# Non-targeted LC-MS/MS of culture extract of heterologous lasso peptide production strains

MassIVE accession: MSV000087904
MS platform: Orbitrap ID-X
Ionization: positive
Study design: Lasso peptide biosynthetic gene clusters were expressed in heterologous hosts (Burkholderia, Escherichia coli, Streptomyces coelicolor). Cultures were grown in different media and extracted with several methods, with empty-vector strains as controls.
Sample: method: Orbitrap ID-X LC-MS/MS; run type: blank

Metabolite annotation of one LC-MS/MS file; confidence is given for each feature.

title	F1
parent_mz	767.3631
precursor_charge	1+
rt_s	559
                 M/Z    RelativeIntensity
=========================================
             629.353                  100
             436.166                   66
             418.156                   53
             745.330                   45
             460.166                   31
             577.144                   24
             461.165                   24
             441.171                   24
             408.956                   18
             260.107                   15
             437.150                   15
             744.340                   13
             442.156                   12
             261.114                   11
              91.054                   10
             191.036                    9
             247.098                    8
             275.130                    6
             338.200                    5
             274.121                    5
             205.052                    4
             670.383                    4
Not annotated.

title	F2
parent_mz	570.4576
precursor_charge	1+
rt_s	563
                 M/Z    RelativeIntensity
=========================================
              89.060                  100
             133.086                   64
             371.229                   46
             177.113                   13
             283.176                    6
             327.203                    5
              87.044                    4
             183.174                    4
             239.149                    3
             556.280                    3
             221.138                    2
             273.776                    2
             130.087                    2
Ion C29H64NO9+, likely [M+NH4]+ of C29H60O9; structure open. Likely class: Organooxygen compounds. Confidence 0.95.
Possible structures for C29H60O9 [M+NH4]+ (probability): CCCCCCCCCCCC(C)OCCOCCOCCOCCOCCOCCOCCOCCO 0.26; CCCCCCCCCCCCCOCCOCCOCCOCCOCCOCCOCCOCCO 0.14; CCCCCCCCCCC(CC)OCCOCCOCCOCCOCCOCCOCCOCCO (in silico) 0.04; CCCCCCC(CCCCCC)OCCOCCOCCOCCOCCOCCOCCOCCO (in silico) 0.03; none of these 0.53

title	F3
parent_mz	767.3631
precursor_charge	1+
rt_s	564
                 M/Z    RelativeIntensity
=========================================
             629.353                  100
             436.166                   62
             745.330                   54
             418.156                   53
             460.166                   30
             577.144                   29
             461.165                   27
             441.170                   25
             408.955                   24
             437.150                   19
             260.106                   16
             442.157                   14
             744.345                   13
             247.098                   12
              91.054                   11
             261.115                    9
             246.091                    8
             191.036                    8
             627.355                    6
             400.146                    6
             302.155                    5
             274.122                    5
No annotation.

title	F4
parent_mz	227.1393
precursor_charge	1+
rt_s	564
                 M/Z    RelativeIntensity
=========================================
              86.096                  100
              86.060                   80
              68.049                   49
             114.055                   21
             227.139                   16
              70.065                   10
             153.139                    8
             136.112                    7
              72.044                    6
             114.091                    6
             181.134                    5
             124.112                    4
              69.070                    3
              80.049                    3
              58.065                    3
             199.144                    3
[M+H]+ of C11H18N2O3. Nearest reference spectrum cyclo(L-Leu-L-4-Hyp), C1C(O)CN2C(=O)C(CC(C)C)NC(=O)C12; the fit is partial, so an isomer is as likely. Compound class: Carboxylic acids and derivatives.

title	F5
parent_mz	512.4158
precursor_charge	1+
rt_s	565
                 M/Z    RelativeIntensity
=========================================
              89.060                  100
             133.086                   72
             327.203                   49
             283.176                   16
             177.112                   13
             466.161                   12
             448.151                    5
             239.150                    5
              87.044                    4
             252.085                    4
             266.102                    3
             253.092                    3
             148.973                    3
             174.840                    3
Ion C26H58NO8+, likely [M+NH4]+ of C26H54O8; structure open. Likely class: Organooxygen compounds. Confidence 0.95.
Possible structures for C26H54O8 [M+NH4]+ (probability): Dodecylheptaglycol, CCCCCCCCCCCCOCCOCCOCCOCCOCCOCCOCCO 0.30; CCCCCCCCCCC(C)OCCOCCOCCOCCOCCOCCOCCO (in silico) 0.05; none of these 0.65

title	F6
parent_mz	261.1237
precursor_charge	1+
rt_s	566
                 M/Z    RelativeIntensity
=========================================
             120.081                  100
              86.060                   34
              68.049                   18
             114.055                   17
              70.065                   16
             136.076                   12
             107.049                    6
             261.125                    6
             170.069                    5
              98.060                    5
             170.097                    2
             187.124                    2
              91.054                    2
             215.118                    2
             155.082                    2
Ion C14H17N2O3+, likely [M+H]+ of C14H16N2O3; structure open. Likely class: Carboxylic acids and derivatives. Confidence 0.94.
Possible structures for C14H16N2O3 [M+H]+ (probability): cyclo(Phe-4-Hyp), O=C1C(Cc2ccccc2)N=C(O)C2CC(O)CN12 0.30; cyclo(tyrosyl-prolyl), O=C1NC(Cc2ccc(O)cc2)C(=O)N2CCCC12 0.27; cyclo(-L-Phe-D-6-Hyp), O=C1C(Cc2ccccc2)N=C(O)C2(O)CCCN12 0.09; O=C1NC(Cc2ccccc2)C(=O)N2CCC(O)C12 0.03; none of these 0.31

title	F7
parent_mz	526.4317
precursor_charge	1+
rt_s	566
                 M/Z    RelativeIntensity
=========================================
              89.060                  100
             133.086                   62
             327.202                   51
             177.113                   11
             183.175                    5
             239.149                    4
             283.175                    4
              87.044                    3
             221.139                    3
Ion C27H60NO8+, likely [M+NH4]+ of C27H56O8; structure open. Likely class: Organooxygen compounds. Confidence 0.99.
Possible structures for C27H56O8 [M+NH4]+ (probability): CCCCCCCCCCCCCOCCOCCOCCOCCOCCOCCOCCO 0.19; CCCCCCCCCCCC(C)OCCOCCOCCOCCOCCOCCOCCO (in silico) 0.10; none of these 0.71

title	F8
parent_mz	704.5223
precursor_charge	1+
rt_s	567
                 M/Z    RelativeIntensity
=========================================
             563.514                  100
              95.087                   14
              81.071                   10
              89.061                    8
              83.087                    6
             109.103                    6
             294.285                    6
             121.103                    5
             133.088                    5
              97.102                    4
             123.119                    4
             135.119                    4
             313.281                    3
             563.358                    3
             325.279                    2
Ion formula C38H75NO8P+; adduct and structure open. Likely class: Glycerophospholipids. Confidence 0.91.

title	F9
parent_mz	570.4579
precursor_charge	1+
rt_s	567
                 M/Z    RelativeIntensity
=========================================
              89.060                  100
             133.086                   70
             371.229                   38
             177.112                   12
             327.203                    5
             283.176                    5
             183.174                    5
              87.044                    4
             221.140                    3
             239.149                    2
Ion C29H64NO9+, likely [M+NH4]+ of C29H60O9; structure open. Likely class: Organooxygen compounds. Confidence 0.96.
Possible structures for C29H60O9 [M+NH4]+ (probability): CCCCCCCCCCCC(C)OCCOCCOCCOCCOCCOCCOCCOCCO 0.26; CCCCCCCCCCCCCOCCOCCOCCOCCOCCOCCOCCOCCO 0.14; CCCCCCCCCCC(CC)OCCOCCOCCOCCOCCOCCOCCOCCO (in silico) 0.04; CCCCCCC(CCCCCC)OCCOCCOCCOCCOCCOCCOCCOCCO (in silico) 0.03; none of these 0.53

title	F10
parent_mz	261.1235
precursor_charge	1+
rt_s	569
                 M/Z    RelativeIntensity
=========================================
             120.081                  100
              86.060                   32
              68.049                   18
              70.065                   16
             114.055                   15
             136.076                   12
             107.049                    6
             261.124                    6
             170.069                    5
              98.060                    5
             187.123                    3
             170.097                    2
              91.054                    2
Ion C14H17N2O3+, likely [M+H]+ of C14H16N2O3; structure open. Likely class: Carboxylic acids and derivatives. Confidence 0.94.
Possible structures for C14H16N2O3 [M+H]+ (probability): cyclo(Phe-4-Hyp), O=C1C(Cc2ccccc2)N=C(O)C2CC(O)CN12 0.30; cyclo(tyrosyl-prolyl), O=C1NC(Cc2ccc(O)cc2)C(=O)N2CCCC12 0.27; cyclo(-L-Phe-D-6-Hyp), O=C1C(Cc2ccccc2)N=C(O)C2(O)CCCN12 0.09; O=C1NC(Cc2ccccc2)C(=O)N2CCC(O)C12 0.03; none of these 0.31

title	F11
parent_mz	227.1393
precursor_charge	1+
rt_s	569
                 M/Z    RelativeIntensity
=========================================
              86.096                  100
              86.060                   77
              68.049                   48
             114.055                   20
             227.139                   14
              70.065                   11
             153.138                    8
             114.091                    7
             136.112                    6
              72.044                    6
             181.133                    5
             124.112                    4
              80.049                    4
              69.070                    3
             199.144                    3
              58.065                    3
cyclo(L-Leu-L-4-Hyp), C11H18N2O3, [M+H]+, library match (level 2). SMILES C1C(O)CN2C(=O)C(CC(C)C)NC(=O)C12 Regioisomers cannot be ruled out by MS2. Compound class: Carboxylic acids and derivatives.

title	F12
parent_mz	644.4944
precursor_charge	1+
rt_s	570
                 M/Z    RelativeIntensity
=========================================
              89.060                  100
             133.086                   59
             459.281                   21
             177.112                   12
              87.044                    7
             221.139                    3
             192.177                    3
Ion C32H70NO11+, likely [M+NH4]+ of C32H66O11; structure open. Likely class: Organooxygen compounds. Confidence 0.90.
Possible structures for C32H66O11 [M+NH4]+ (probability): CCCCCCCCCCCCOCCOCCOCCOCCOCCOCCOCCOCCOCCOCCO 0.37; CC(C)CC(C)CC(CC(C)C)OCCOCCOCCOCCOCCOCCOCCOCCOCCOCCO 0.06; CCCCCCCCCCC(C)OCCOCCOCCOCCOCCOCCOCCOCCOCCOCCO (in silico) 0.04; none of these 0.53

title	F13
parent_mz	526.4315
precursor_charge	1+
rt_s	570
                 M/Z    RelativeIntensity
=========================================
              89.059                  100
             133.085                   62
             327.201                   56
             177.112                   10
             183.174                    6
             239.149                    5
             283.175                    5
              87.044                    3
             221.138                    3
Ion C27H60NO8+, likely [M+NH4]+ of C27H56O8; structure open. Likely class: Organooxygen compounds. Confidence 0.99.
Possible structures for C27H56O8 [M+NH4]+ (probability): CCCCCCCCCCCCCOCCOCCOCCOCCOCCOCCOCCO 0.19; CCCCCCCCCCCC(C)OCCOCCOCCOCCOCCOCCOCCO (in silico) 0.10; none of these 0.71

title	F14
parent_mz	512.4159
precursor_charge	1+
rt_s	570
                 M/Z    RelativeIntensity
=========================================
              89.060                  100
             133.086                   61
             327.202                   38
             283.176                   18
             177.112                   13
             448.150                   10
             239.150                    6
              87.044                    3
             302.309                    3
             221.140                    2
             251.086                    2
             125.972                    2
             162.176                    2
Ion C26H58NO8+, likely [M+NH4]+ of C26H54O8; structure open. Likely class: Organooxygen compounds. Confidence 0.95.
Possible structures for C26H54O8 [M+NH4]+ (probability): Dodecylheptaglycol, CCCCCCCCCCCCOCCOCCOCCOCCOCCOCCOCCO 0.30; CCCCCCCCCCC(C)OCCOCCOCCOCCOCCOCCOCCO (in silico) 0.05; none of these 0.65

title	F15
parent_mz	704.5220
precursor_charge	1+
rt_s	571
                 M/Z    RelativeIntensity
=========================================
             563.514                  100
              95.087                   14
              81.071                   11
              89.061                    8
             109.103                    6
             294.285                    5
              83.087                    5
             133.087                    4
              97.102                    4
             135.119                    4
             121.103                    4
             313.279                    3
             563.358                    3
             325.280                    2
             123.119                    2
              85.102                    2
Ion formula C38H75NO8P+; adduct and structure open. Likely class: Glycerophospholipids. Confidence 0.91.

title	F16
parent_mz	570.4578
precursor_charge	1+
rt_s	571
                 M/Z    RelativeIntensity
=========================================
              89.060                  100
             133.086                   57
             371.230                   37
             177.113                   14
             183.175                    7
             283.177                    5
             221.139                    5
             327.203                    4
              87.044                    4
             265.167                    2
Ion C29H64NO9+, likely [M+NH4]+ of C29H60O9; structure open. Likely class: Organooxygen compounds. Confidence 0.96.
Possible structures for C29H60O9 [M+NH4]+ (probability): CCCCCCCCCCCC(C)OCCOCCOCCOCCOCCOCCOCCOCCO 0.26; CCCCCCCCCCCCCOCCOCCOCCOCCOCCOCCOCCOCCO 0.14; CCCCCCCCCCC(CC)OCCOCCOCCOCCOCCOCCOCCOCCO (in silico) 0.04; CCCCCCC(CCCCCC)OCCOCCOCCOCCOCCOCCOCCOCCO (in silico) 0.03; none of these 0.53

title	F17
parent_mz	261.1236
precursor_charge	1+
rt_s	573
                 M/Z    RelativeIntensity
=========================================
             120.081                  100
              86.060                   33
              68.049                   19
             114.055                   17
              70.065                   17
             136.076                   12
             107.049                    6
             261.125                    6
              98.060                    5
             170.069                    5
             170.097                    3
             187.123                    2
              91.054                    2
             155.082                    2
Ion C14H17N2O3+, likely [M+H]+ of C14H16N2O3; structure open. Likely class: Carboxylic acids and derivatives. Confidence 0.94.
Possible structures for C14H16N2O3 [M+H]+ (probability): cyclo(Phe-4-Hyp), O=C1C(Cc2ccccc2)N=C(O)C2CC(O)CN12 0.30; cyclo(tyrosyl-prolyl), O=C1NC(Cc2ccc(O)cc2)C(=O)N2CCCC12 0.27; cyclo(-L-Phe-D-6-Hyp), O=C1C(Cc2ccccc2)N=C(O)C2(O)CCCN12 0.09; O=C1NC(Cc2ccccc2)C(=O)N2CCC(O)C12 0.03; none of these 0.31

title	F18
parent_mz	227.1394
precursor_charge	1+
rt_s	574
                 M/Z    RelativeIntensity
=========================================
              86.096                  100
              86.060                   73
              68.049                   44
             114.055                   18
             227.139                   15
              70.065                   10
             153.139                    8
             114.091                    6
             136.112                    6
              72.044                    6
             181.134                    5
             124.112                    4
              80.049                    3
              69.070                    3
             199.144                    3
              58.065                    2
Level 2: cyclo(L-Leu-L-4-Hyp) | C11H18N2O3 | [M+H]+ | C1C(O)CN2C(=O)C(CC(C)C)NC(=O)C12 A positional isomer or stereoisomer could give the same spectrum. Belongs to Organic acids and derivatives > Carboxylic acids and derivatives.

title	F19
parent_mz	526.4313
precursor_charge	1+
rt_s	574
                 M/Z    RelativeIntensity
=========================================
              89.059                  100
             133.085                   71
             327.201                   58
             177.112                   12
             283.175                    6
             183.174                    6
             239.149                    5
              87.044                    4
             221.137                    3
Ion C27H60NO8+, likely [M+NH4]+ of C27H56O8; structure open. Likely class: Organooxygen compounds. Confidence 0.99.
Possible structures for C27H56O8 [M+NH4]+ (probability): CCCCCCCCCCCCCOCCOCCOCCOCCOCCOCCOCCO 0.19; CCCCCCCCCCCC(C)OCCOCCOCCOCCOCCOCCOCCO (in silico) 0.10; none of these 0.71

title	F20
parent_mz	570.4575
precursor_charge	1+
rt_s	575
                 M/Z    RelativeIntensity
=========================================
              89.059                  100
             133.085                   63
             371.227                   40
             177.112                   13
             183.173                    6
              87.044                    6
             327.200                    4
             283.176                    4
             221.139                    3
Ion C29H64NO9+, likely [M+NH4]+ of C29H60O9; structure open. Likely class: Organooxygen compounds. Confidence 0.96.
Possible structures for C29H60O9 [M+NH4]+ (probability): CCCCCCCCCCCC(C)OCCOCCOCCOCCOCCOCCOCCOCCO 0.26; CCCCCCCCCCCCCOCCOCCOCCOCCOCCOCCOCCOCCO 0.14; CCCCCCCCCCC(CC)OCCOCCOCCOCCOCCOCCOCCOCCO (in silico) 0.04; CCCCCCC(CCCCCC)OCCOCCOCCOCCOCCOCCOCCOCCO (in silico) 0.03; none of these 0.53

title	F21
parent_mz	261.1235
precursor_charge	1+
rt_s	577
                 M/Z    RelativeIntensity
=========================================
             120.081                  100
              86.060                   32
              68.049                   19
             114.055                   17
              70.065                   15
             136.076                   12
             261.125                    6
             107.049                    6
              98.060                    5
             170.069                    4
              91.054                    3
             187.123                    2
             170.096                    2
Ion formula C14H17N2O3+; adduct and structure open. Likely class: Carboxylic acids and derivatives. Confidence 1.00.

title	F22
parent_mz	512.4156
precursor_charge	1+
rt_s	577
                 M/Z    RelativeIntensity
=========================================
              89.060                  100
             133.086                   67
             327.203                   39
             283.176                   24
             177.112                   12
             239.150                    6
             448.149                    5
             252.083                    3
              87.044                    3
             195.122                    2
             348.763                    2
Ion C26H58NO8+, likely [M+NH4]+ of C26H54O8; structure open. Likely class: Organooxygen compounds. Confidence 0.95.
Possible structures for C26H54O8 [M+NH4]+ (probability): Dodecylheptaglycol, CCCCCCCCCCCCOCCOCCOCCOCCOCCOCCOCCO 0.30; CCCCCCCCCCC(C)OCCOCCOCCOCCOCCOCCOCCO (in silico) 0.05; none of these 0.65

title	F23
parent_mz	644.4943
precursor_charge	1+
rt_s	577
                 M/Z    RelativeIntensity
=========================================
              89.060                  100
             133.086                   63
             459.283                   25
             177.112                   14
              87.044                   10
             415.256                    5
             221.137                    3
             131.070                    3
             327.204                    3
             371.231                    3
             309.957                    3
Ion C32H70NO11+, likely [M+NH4]+ of C32H66O11; structure open. Likely class: Organooxygen compounds. Confidence 0.90.
Possible structures for C32H66O11 [M+NH4]+ (probability): CCCCCCCCCCCCOCCOCCOCCOCCOCCOCCOCCOCCOCCOCCO 0.37; CC(C)CC(C)CC(CC(C)C)OCCOCCOCCOCCOCCOCCOCCOCCOCCOCCO 0.06; CCCCCCCCCCC(C)OCCOCCOCCOCCOCCOCCOCCOCCOCCOCCO (in silico) 0.04; none of these 0.53

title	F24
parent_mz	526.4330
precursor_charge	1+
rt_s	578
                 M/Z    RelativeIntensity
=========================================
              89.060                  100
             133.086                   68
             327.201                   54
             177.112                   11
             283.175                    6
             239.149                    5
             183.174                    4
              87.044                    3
Ion C27H60NO8+, likely [M+NH4]+ of C27H56O8; structure open. Likely class: Organooxygen compounds. Confidence 0.99.
Possible structures for C27H56O8 [M+NH4]+ (probability): CCCCCCCCCCCCCOCCOCCOCCOCCOCCOCCOCCO 0.19; CCCCCCCCCCCC(C)OCCOCCOCCOCCOCCOCCOCCO (in silico) 0.10; none of these 0.71

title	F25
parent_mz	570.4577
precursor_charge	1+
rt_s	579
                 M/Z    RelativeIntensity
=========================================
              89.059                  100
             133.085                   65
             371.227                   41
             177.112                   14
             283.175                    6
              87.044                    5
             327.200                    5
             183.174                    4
Ion C29H64NO9+, likely [M+NH4]+ of C29H60O9; structure open. Likely class: Organooxygen compounds. Confidence 0.96.
Possible structures for C29H60O9 [M+NH4]+ (probability): CCCCCCCCCCCC(C)OCCOCCOCCOCCOCCOCCOCCOCCO 0.26; CCCCCCCCCCCCCOCCOCCOCCOCCOCCOCCOCCOCCO 0.14; CCCCCCCCCCC(CC)OCCOCCOCCOCCOCCOCCOCCOCCO (in silico) 0.04; CCCCCCC(CCCCCC)OCCOCCOCCOCCOCCOCCOCCOCCO (in silico) 0.03; none of these 0.53
